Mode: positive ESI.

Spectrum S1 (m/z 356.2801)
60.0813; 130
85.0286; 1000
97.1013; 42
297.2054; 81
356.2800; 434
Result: Fragments are those of a acylcarnitine. Mass fits CAR 13:1, C20H37NO4, as [M+H]+. Eluted at 4.7 min.
Peak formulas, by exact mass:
  60.0813 C3H10N+
  85.0286 C4H5O2+
  97.1013 C7H13+
  297.2054 C17H29O4+
  356.2800 precursor

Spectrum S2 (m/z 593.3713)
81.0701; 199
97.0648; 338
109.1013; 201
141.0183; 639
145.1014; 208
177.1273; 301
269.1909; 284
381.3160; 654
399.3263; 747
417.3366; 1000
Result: C33H53O9+; most likely C33H52O9 as [M+H]+. No structure assigned. Class: Steroids and steroid derivatives. Confidence 0.95. Eluted at 4.6 min.
Peak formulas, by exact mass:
  81.0701 C6H9+
  97.0648 C6H9O+
  109.1013 C8H13+
  141.0183 C6H5O4+
  145.1014 C11H13+
  177.1273 C12H17O+
  269.1909 C19H25O+
  381.3160 C27H41O+
  399.3263 C27H43O2+
  417.3366 C27H45O3+

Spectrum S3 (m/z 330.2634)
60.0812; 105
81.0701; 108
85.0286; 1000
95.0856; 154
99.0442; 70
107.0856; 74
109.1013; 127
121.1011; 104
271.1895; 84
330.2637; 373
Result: [M+H]+ of CAR 11:0, C18H35NO4 (rule-based lipid annotation). Eluted at 4.4 min.
Peak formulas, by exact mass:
  60.0812 C3H10N+
  81.0701 C6H9+
  85.0286 C4H5O2+
  95.0856 C7H11+
  99.0442 C5H7O2+
  107.0856 C8H11+
  109.1013 C8H13+
  121.1011 C9H13+
  271.1895 C15H27O4+
  330.2637 precursor

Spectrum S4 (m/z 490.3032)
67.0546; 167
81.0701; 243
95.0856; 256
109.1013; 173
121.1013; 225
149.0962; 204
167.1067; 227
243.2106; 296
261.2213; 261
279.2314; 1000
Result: C24H44NO9+; most likely C24H40O9 as [M+NH4]+. No structure assigned. Class: Fatty Acyls. Confidence 0.98. Eluted at 4.4 min.
Peak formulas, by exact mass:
  67.0546 C5H7+
  81.0701 C6H9+
  95.0856 C7H11+
  109.1013 C8H13+
  121.1013 C9H13+
  149.0962 C10H13O+
  167.1067 C10H15O2+
  243.2106 C18H27+
  261.2213 C18H29O+
  279.2314 C18H31O2+

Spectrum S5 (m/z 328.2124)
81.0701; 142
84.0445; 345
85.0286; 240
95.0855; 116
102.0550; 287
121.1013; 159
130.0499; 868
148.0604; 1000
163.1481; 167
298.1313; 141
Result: The ion is C17H30NO5+. Class: Carboxylic acids and derivatives. Confidence 0.99. Eluted at 4.5 min.
Peak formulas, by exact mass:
  81.0701 C6H9+
  84.0445 C4H6NO+
  85.0286 C4H5O2+
  95.0855 C7H11+
  102.0550 C4H8NO2+
  121.1013 C9H13+
  130.0499 C5H8NO3+
  148.0604 C5H10NO4+
  163.1481 C12H19+

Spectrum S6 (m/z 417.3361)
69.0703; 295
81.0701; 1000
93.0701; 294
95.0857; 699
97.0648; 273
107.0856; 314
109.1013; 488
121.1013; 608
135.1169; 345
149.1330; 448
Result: The ion is C27H45O3+. Confidence 1.00. Eluted at 4.7 min.
Peak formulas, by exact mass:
  69.0703 C5H9+
  81.0701 C6H9+
  93.0701 C7H9+
  95.0857 C7H11+
  97.0648 C6H9O+
  107.0856 C8H11+
  109.1013 C8H13+
  121.1013 C9H13+
  135.1169 C10H15+
  149.1330 C11H17+

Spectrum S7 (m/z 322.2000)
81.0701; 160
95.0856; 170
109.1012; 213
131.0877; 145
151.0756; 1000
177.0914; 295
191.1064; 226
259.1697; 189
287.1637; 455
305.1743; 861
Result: C18H28NO4+; most likely C18H24O4 as [M+NH4]+. No structure assigned. Confidence 0.97. Eluted at 4.5 min.
Possible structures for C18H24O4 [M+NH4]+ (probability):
  CC(=CCCC1(C)CCc2cc(O)c(C)c(C)c2O1)C(=O)O (in silico) (15%)
  none of these (85%)
Peak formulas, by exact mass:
  81.0701 C6H9+
  95.0856 C7H11+
  109.1012 C8H13+
  151.0756 C9H11O2+
  177.0914 C11H13O2+
  191.1064 C12H15O2+
  259.1697 C17H23O2+
  287.1637 C18H23O3+
  305.1743 C18H25O4+

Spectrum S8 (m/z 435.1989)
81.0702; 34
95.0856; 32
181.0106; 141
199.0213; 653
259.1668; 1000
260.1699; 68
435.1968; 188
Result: C21H32NaO8+; most likely C21H32O8 as [M+Na]+. No structure assigned. Confidence 0.97. Eluted at 4.8 min.
Peak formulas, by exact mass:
  181.0106 C6H6NaO5+
  199.0213 C6H8NaO6+
  259.1668 C15H24NaO2+
  435.1968 precursor

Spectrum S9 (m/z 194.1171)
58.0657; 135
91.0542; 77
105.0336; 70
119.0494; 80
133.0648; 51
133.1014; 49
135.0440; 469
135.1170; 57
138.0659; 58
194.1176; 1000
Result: The ion is C11H16NO2+. Confidence 0.99. Eluted at 4.5 min.
Peak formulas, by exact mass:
  58.0657 C3H8N+
  91.0542 C7H7+
  105.0336 C7H5O+
  119.0494 C8H7O+
  133.0648 C9H9O+
  133.1014 C10H13+
  135.0440 C8H7O2+
  135.1170 C10H15+
  194.1176 precursor

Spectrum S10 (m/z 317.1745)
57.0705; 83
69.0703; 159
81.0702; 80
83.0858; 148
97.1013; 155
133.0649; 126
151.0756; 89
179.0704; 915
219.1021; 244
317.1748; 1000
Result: The ion is C19H25O4+. Confidence 0.99. Eluted at 4.7 min.
Peak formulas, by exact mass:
  57.0705 C4H9+
  69.0703 C5H9+
  81.0702 C6H9+
  83.0858 C6H11+
  97.1013 C7H13+
  133.0649 C9H9O+
  151.0756 C9H11O2+
  179.0704 C10H11O3+
  219.1021 C13H15O3+
  317.1748 precursor

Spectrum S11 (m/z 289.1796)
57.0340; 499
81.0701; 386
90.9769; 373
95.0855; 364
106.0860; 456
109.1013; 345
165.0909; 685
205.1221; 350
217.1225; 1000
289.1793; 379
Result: The ion is C18H25O3+. Confidence 0.97. Eluted at 4.5 min.
Peak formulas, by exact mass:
  57.0340 C3H5O+
  81.0701 C6H9+
  95.0855 C7H11+
  109.1013 C8H13+
  165.0909 C10H13O2+
  205.1221 C13H17O2+
  217.1225 C14H17O2+
  289.1793 precursor

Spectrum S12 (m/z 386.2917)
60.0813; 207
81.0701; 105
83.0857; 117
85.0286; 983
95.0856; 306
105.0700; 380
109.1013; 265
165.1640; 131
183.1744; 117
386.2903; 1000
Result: Lipid: CAR 14:1;O (C21H39NO5, [M+H]+). Eluted at 4.4 min.
Peak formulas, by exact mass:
  60.0813 C3H10N+
  81.0701 C6H9+
  83.0857 C6H11+
  85.0286 C4H5O2+
  95.0856 C7H11+
  105.0700 C8H9+
  109.1013 C8H13+
  165.1640 C12H21+
  183.1744 C12H23O+
  386.2903 precursor

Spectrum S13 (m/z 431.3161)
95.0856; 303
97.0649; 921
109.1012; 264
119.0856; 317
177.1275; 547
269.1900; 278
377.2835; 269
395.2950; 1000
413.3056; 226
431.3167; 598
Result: C27H42O4, [M+H]+: CC(CCCC(C)C1CCC2C3C(O)CC4=CC(=O)CCC4(C)C3CCC12C)C(=O)O or an isomer (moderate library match). Alternative with the same formula: CC(CCCC(C)C1CCC2C3C(O)C=C4CC(=O)CCC4(C)C3CCC12C)C(=O)O. (Steroids and steroid derivatives). Eluted at 4.7 min.
Peak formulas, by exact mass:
  95.0856 C7H11+
  97.0649 C6H9O+
  109.1012 C8H13+
  119.0856 C9H11+
  177.1275 C12H17O+
  269.1900 C19H25O+
  377.2835 C27H37O+
  395.2950 C27H39O2+
  413.3056 C27H41O3+
  431.3167 precursor

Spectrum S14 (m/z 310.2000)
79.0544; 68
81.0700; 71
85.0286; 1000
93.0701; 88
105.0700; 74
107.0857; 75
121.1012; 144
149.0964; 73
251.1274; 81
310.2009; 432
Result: Lipid: CAR 10:3 (C17H27NO4, [M+H]+). Double-bond position and branching are not determined. Eluted at 4.6 min.
Peak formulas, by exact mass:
  79.0544 C6H7+
  81.0700 C6H9+
  85.0286 C4H5O2+
  93.0701 C7H9+
  105.0700 C8H9+
  107.0857 C8H11+
  121.1012 C9H13+
  149.0964 C10H13O+
  251.1274 C14H19O4+
  310.2009 precursor

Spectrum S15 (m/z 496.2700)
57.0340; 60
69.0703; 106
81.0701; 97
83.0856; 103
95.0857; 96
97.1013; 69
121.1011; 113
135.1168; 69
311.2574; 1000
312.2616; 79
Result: The ion is C22H43NO9P+. Class: Glycerophospholipids. Confidence 1.00. Eluted at 4.8 min.
Peak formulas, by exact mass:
  57.0340 C3H5O+
  69.0703 C5H9+
  81.0701 C6H9+
  83.0856 C6H11+
  95.0857 C7H11+
  97.1013 C7H13+
  121.1011 C9H13+
  135.1168 C10H15+
  311.2574 C19H35O3+

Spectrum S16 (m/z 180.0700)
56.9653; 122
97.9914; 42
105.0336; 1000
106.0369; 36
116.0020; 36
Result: No annotation. Eluted at 4.6 min.

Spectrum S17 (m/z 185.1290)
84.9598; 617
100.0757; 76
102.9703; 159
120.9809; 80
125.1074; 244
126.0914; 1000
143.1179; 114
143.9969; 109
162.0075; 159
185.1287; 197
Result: C9H17N2O2+; most likely C9H16N2O2 as [M+H]+. No structure assigned. Confidence 0.93. Eluted at 4.5 min.
Possible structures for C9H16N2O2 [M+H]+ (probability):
  N-[3-(2-oxopyrrolidin-1-yl)propyl]acetamide, CC(=O)NCCCN1CCCC1=O (49%)
  none of these (51%)
Peak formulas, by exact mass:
  100.0757 C5H10NO+
  125.1074 C7H13N2+
  126.0914 C7H12NO+
  143.1179 C7H15N2O+
  185.1287 precursor

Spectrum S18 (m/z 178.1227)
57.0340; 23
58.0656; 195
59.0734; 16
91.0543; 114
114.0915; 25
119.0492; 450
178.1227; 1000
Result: The ion is C11H16NO+. Class: Benzene and substituted derivatives. Confidence 1.00. Eluted at 4.5 min.
Possible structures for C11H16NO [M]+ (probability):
  (3-formylphenyl)methyl-trimethylazanium, C[N+](C)(C)Cc1cccc(C=O)c1 (31%)
  (2-formylphenyl)methyl-trimethylazanium, C[N+](C)(C)Cc1ccccc1C=O (27%)
  trimethyl(phenacyl)azanium, C[N+](C)(C)CC(=O)c1ccccc1 (16%)
  (4-formylphenyl)methyl-trimethylazanium, C[N+](C)(C)Cc1ccc(C=O)cc1 (4%)
  none of these (22%)
Peak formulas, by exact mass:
  57.0340 C3H5O+
  58.0656 C3H8N+
  91.0543 C7H7+
  114.0915 C6H12NO+
  119.0492 C8H7O+
  178.1227 precursor

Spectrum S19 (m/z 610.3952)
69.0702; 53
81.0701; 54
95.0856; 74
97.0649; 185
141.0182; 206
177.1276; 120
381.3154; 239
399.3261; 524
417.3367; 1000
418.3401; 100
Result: C33H56NO9+; most likely C33H52O9 as [M+NH4]+. No structure assigned. Class: Steroids and steroid derivatives. Confidence 0.99. Eluted at 4.7 min.
Peak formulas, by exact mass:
  69.0702 C5H9+
  81.0701 C6H9+
  95.0856 C7H11+
  97.0649 C6H9O+
  141.0182 C6H5O4+
  177.1276 C12H17O+
  381.3154 C27H41O+
  399.3261 C27H43O2+
  417.3367 C27H45O3+

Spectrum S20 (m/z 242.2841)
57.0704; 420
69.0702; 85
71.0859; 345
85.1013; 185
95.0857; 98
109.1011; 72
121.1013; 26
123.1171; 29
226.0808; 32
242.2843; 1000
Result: The ion is C16H36N+. Class: Organonitrogen compounds. Confidence 1.00. Eluted at 4.5 min.
Peak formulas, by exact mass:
  57.0704 C4H9+
  69.0702 C5H9+
  71.0859 C5H11+
  85.1013 C6H13+
  242.2843 precursor

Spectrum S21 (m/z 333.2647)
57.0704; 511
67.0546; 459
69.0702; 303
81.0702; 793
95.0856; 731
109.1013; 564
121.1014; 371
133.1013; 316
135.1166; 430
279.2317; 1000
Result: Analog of FA 18:1;O2; mass difference +18.0106, +H2O. 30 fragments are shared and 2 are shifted. That gives C18H37O5+. The scaffold is a hypothesis. Eluted at 4.4 min.
Peak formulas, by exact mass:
  57.0704 C4H9+
  67.0546 C5H7+
  69.0702 C5H9+
  81.0702 C6H9+
  95.0856 C7H11+
  109.1013 C8H13+
  121.1014 C9H13+
  133.1013 C10H13+
  135.1166 C10H15+
  279.2317 C18H31O2+

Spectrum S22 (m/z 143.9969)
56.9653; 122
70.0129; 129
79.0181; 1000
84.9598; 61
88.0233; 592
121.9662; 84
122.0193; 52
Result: No confident match or formula. Eluted at 4.4 min.

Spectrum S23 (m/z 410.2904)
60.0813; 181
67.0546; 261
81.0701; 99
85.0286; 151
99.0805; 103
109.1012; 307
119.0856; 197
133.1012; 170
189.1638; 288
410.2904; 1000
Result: CAR 16:3;O, C23H39NO5, [M+H]+; acylcarnitine by its class-specific fragments. Eluted at 4.6 min.
Peak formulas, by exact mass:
  60.0813 C3H10N+
  67.0546 C5H7+
  81.0701 C6H9+
  85.0286 C4H5O2+
  99.0805 C6H11O+
  109.1012 C8H13+
  119.0856 C9H11+
  133.1012 C10H13+
  189.1638 C14H21+
  410.2904 precursor

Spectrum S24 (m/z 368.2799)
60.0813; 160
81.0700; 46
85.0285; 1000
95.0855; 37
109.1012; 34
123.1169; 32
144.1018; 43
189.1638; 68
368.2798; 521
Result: Lipid: CAR 14:2 (C21H37NO4, [M+H]+). Double-bond position and branching are not determined. Eluted at 4.7 min.
Peak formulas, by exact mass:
  60.0813 C3H10N+
  81.0700 C6H9+
  85.0285 C4H5O2+
  144.1018 C7H14NO2+
  189.1638 C14H21+
  368.2798 precursor

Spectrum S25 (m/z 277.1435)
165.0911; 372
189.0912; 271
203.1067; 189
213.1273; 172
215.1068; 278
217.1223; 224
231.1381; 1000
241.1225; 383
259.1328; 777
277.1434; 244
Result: C16H21O4+; most likely C16H20O4 as [M+H]+. No structure assigned. Confidence 0.85. Eluted at 4.4 min.
Possible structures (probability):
  CC1=C(C)C(=O)C(CCC2(C)CCC(=O)O2)=C(C)C1=O as [M+H]+ (21%)
  CC(=CCC1=C(C)C(=O)C(C)=C(C)C1=O)CCC(=O)O as [M+H]+ (16%)
  Tocopheronic acid, CC1=C(C)C(=O)C(CCC(C)(O)CCC(=O)O)=C(C)C1=O as [M+H-H2O]+ (7%)
  none of these (56%)
Peak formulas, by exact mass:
  165.0911 C10H13O2+
  189.0912 C12H13O2+
  203.1067 C13H15O2+
  213.1273 C15H17O+
  215.1068 C14H15O2+
  217.1223 C14H17O2+
  231.1381 C15H19O2+
  241.1225 C16H17O2+
  259.1328 C16H19O3+
  277.1434 precursor

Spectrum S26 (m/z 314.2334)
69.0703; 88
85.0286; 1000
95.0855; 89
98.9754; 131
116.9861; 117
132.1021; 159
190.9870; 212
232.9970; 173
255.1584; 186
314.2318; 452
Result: acylcarnitine; CAR 10:1; C17H31NO4; [M+H]+. The chain is known only by its carbons and double bonds. Eluted at 4.8 min.
Peak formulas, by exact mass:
  69.0703 C5H9+
  85.0286 C4H5O2+
  95.0855 C7H11+
  132.1021 C6H14NO2+
  255.1584 C14H23O4+
  314.2318 precursor

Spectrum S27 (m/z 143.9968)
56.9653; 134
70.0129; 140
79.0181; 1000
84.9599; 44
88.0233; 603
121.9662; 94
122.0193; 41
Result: Unknown. Eluted at 4.6 min.

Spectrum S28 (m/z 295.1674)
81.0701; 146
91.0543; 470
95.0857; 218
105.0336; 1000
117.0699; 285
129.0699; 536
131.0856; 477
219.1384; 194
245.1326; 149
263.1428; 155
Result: The ion is C20H23O2+. Confidence 0.90. Eluted at 4.8 min.
Peak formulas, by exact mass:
  81.0701 C6H9+
  91.0543 C7H7+
  95.0857 C7H11+
  105.0336 C7H5O+
  117.0699 C9H9+
  129.0699 C10H9+
  131.0856 C10H11+
  219.1384 C14H19O2+
  245.1326 C19H17+
  263.1428 C19H19O+

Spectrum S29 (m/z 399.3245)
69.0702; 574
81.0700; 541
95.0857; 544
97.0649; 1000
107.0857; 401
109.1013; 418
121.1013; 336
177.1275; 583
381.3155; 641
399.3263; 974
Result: The ion is C27H43O2+. Class: Steroids and steroid derivatives. Confidence 1.00. Eluted at 4.5 min.
Peak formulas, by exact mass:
  69.0702 C5H9+
  81.0700 C6H9+
  95.0857 C7H11+
  97.0649 C6H9O+
  107.0857 C8H11+
  109.1013 C8H13+
  121.1013 C9H13+
  177.1275 C12H17O+
  381.3155 C27H41O+
  399.3263 precursor

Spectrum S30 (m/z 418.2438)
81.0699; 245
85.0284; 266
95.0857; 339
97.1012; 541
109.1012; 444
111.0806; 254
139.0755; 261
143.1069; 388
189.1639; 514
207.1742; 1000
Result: C20H36NO8+; most likely C20H32O8 as [M+NH4]+. No structure assigned. Confidence 0.95. Eluted at 4.6 min.
Peak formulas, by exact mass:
  81.0699 C6H9+
  85.0284 C4H5O2+
  95.0857 C7H11+
  97.1012 C7H13+
  109.1012 C8H13+
  111.0806 C7H11O+
  139.0755 C8H11O2+
  143.1069 C8H15O2+
  189.1639 C14H21+
  207.1742 C14H23O+

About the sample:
Species: Homo sapiens
Instrument: Q Exactive
Study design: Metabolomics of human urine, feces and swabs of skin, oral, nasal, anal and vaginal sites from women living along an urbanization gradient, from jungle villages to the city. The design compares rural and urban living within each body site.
Material: urine
Extract: methanol
Method: C18 positive ESI, Q Exactive
Clinical group: healthy
Study: Amerindians UrbanizationGradient
